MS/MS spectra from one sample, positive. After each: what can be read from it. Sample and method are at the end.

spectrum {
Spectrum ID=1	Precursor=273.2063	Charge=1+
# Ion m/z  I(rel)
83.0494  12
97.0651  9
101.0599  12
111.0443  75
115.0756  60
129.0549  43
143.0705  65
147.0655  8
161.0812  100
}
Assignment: C15H29O4+; most likely C15H28O4 as [M+H]+. No structure assigned. Estimated probability 0.99. Observed at 14.7 min.
Peak formulas, by exact mass: m/z 161.0812 C7H13O4+; m/z 147.0655 C6H11O4+; m/z 143.0705 C7H11O3+; m/z 129.0549 C6H9O3+; m/z 115.0756 C6H11O2+; m/z 111.0443 C6H7O2+; m/z 101.0599 C5H9O2+; m/z 97.0651 C6H9O+; m/z 83.0494 C5H7O+

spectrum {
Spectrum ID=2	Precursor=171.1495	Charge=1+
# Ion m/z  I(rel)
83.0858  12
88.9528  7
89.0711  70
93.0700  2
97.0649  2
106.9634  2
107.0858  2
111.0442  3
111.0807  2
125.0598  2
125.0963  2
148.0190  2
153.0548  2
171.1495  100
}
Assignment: C9H19N2O+; most likely C9H18N2O as [M+H]+. No structure assigned. Estimated probability 0.96. Observed at 14.9 min.
Peak formulas, by exact mass: m/z 171.1495 C9H19N2O+ precursor; m/z 89.0711 C3H9N2O+ (loss of C6H10); m/z 83.0858 C6H11+ (loss of C3H8N2O)

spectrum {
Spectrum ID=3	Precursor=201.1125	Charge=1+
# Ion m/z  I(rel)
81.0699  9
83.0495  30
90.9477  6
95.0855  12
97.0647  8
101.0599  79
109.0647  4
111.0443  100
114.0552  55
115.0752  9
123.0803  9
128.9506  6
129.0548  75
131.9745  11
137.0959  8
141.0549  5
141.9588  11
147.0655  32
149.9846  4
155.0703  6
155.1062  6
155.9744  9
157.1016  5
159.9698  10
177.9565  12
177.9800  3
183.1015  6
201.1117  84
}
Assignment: The ion is C10H17O4+. Estimated probability 1.00. Observed at 15.0 min.
Peak formulas, by exact mass: m/z 201.1117 C10H17O4+ precursor; m/z 183.1015 C10H15O3+ (loss of H2O); m/z 155.1062 C9H15O2+ (loss of CH2O2); m/z 155.0703 C8H11O3+ (loss of C2H6O); m/z 147.0655 C6H11O4+ (loss of C4H6); m/z 141.0549 C7H9O3+ (loss of C3H8O); m/z 137.0959 C9H13O+ (loss of CH2O2 + H2O); m/z 129.0548 C6H9O3+ (loss of C4H8O); m/z 123.0803 C8H11O+ (loss of C2H6O3); m/z 115.0752 C6H11O2+ (loss of C4H6O2); m/z 111.0443 C6H7O2+ (loss of C4H10O2); m/z 101.0599 C5H9O2+; m/z 97.0647 C6H9O+; m/z 95.0855 C7H11+; m/z 83.0495 C5H7O+; m/z 81.0699 C6H9+

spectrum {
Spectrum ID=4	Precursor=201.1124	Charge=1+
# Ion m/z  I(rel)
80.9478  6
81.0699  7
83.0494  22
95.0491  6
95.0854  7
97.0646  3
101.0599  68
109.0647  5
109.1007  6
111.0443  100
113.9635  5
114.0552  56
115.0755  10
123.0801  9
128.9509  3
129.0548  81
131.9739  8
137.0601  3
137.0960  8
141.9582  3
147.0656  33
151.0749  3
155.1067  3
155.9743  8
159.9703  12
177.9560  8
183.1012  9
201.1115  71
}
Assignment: The ion is C10H17O4+. Estimated probability 1.00. Observed at 14.8 min.
Peak formulas, by exact mass: m/z 201.1115 C10H17O4+ precursor; m/z 183.1012 C10H15O3+ (loss of H2O); m/z 147.0656 C6H11O4+ (loss of C4H6); m/z 137.0960 C9H13O+ (loss of CH2O2 + H2O); m/z 129.0548 C6H9O3+ (loss of C4H8O); m/z 123.0801 C8H11O+ (loss of C2H6O3); m/z 115.0755 C6H11O2+ (loss of C4H6O2); m/z 111.0443 C6H7O2+ (loss of C4H10O2); m/z 109.1007 C8H13+ (loss of C2H4O4); m/z 109.0647 C7H9O+ (loss of C3H8O3); m/z 101.0599 C5H9O2+; m/z 95.0854 C7H11+; m/z 95.0491 C6H7O+; m/z 83.0494 C5H7O+; m/z 81.0699 C6H9+

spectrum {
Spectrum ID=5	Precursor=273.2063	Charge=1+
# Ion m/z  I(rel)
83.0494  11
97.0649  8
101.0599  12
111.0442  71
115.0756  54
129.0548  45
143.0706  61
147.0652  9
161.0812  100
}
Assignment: C15H29O4+; most likely C15H28O4 as [M+H]+. No structure assigned. Likely class: Fatty Acyls. Estimated probability 0.99. Observed at 15.0 min.
Peak formulas, by exact mass: m/z 161.0812 C7H13O4+; m/z 147.0652 C6H11O4+; m/z 143.0706 C7H11O3+; m/z 129.0548 C6H9O3+; m/z 115.0756 C6H11O2+; m/z 111.0442 C6H7O2+; m/z 101.0599 C5H9O2+; m/z 97.0649 C6H9O+; m/z 83.0494 C5H7O+

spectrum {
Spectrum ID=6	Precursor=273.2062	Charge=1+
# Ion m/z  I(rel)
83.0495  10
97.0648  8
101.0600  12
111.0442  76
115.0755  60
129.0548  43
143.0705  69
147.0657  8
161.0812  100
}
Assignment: C15H29O4+; most likely C15H28O4 as [M+H]+. No structure assigned. Likely class: Fatty Acyls. Estimated probability 0.99. Observed at 14.8 min.
Peak formulas, by exact mass: m/z 161.0812 C7H13O4+; m/z 147.0657 C6H11O4+; m/z 143.0705 C7H11O3+; m/z 129.0548 C6H9O3+; m/z 115.0755 C6H11O2+; m/z 111.0442 C6H7O2+; m/z 101.0600 C5H9O2+; m/z 97.0648 C6H9O+; m/z 83.0495 C5H7O+

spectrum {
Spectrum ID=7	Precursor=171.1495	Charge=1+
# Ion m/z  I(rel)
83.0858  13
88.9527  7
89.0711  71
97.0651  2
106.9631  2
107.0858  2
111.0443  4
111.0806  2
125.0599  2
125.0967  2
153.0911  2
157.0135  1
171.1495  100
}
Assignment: C9H19N2O+; most likely C9H18N2O as [M+H]+. No structure assigned. Estimated probability 0.96. Observed at 15.0 min.
Peak formulas, by exact mass: m/z 171.1495 C9H19N2O+ precursor; m/z 89.0711 C3H9N2O+ (loss of C6H10); m/z 83.0858 C6H11+ (loss of C3H8N2O)

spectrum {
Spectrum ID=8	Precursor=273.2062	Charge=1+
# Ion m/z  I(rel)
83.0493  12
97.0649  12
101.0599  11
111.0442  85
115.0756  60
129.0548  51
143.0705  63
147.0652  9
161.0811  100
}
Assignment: C15H29O4+; most likely C15H28O4 as [M+H]+. No structure assigned. Estimated probability 0.99. Observed at 14.9 min.
Peak formulas, by exact mass: m/z 161.0811 C7H13O4+; m/z 147.0652 C6H11O4+; m/z 143.0705 C7H11O3+; m/z 129.0548 C6H9O3+; m/z 115.0756 C6H11O2+; m/z 111.0442 C6H7O2+; m/z 101.0599 C5H9O2+; m/z 97.0649 C6H9O+; m/z 83.0493 C5H7O+

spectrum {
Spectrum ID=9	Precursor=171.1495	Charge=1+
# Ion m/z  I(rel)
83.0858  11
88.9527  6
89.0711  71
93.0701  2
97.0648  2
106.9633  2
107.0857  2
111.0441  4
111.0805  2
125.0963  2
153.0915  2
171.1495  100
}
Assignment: C9H19N2O+; most likely C9H18N2O as [M+H]+. No structure assigned. Estimated probability 0.96. Observed at 14.8 min.
Peak formulas, by exact mass: m/z 171.1495 C9H19N2O+ precursor; m/z 89.0711 C3H9N2O+ (loss of C6H10); m/z 83.0858 C6H11+ (loss of C3H8N2O)

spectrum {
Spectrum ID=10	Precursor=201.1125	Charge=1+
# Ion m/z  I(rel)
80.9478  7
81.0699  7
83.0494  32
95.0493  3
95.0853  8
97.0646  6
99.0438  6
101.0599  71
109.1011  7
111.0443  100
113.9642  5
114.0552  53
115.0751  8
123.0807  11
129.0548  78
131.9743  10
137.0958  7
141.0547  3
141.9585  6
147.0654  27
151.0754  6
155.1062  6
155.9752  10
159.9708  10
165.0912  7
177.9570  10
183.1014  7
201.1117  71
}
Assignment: The ion is C10H17O4+. Estimated probability 1.00. Observed at 14.9 min.
Peak formulas, by exact mass: m/z 201.1117 C10H17O4+ precursor; m/z 183.1014 C10H15O3+ (loss of H2O); m/z 165.0912 C10H13O2+ (loss of 2 H2O); m/z 155.1062 C9H15O2+ (loss of CH2O2); m/z 151.0754 C9H11O2+ (loss of CH6O2); m/z 147.0654 C6H11O4+ (loss of C4H6); m/z 137.0958 C9H13O+ (loss of CH2O2 + H2O); m/z 129.0548 C6H9O3+ (loss of C4H8O); m/z 123.0807 C8H11O+ (loss of C2H6O3); m/z 115.0751 C6H11O2+ (loss of C4H6O2); m/z 111.0443 C6H7O2+ (loss of C4H10O2); m/z 109.1011 C8H13+ (loss of C2H4O4); m/z 101.0599 C5H9O2+; m/z 99.0438 C5H7O2+; m/z 97.0646 C6H9O+; m/z 95.0853 C7H11+; m/z 83.0494 C5H7O+; m/z 81.0699 C6H9+

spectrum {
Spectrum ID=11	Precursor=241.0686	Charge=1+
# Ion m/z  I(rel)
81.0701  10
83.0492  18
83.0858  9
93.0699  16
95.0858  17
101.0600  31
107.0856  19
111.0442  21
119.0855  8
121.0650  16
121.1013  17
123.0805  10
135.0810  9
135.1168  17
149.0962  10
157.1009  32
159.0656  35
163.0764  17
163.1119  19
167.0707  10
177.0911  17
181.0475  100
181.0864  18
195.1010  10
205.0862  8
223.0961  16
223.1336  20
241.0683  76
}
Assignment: C9H14NaO6+; most likely C9H14O6 as [M+Na]+. No structure assigned. Estimated probability 0.99. Observed at 14.8 min.
Peak formulas, by exact mass: m/z 241.0683 C9H14NaO6+ precursor; m/z 181.0475 C7H10NaO4+ (loss of C2H4O2); m/z 167.0707 C9H11O3+ (loss of H3NaO3); m/z 159.0656 C7H11O4+ (loss of C2H3NaO2); m/z 123.0805 C8H11O+; m/z 121.0650 C8H9O+; m/z 111.0442 C6H7O2+; m/z 101.0600 C5H9O2+; m/z 95.0858 C7H11+; m/z 93.0699 C7H9+; m/z 83.0858 C6H11+; m/z 83.0492 C5H7O+; m/z 81.0701 C6H9+

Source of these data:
Source given for the study: environmental samples
Mass spectrometer: Q Exactive
Material: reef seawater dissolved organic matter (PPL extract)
Setting: coral reef, Moorea
Extract: solid-phase extraction (PPL)
Data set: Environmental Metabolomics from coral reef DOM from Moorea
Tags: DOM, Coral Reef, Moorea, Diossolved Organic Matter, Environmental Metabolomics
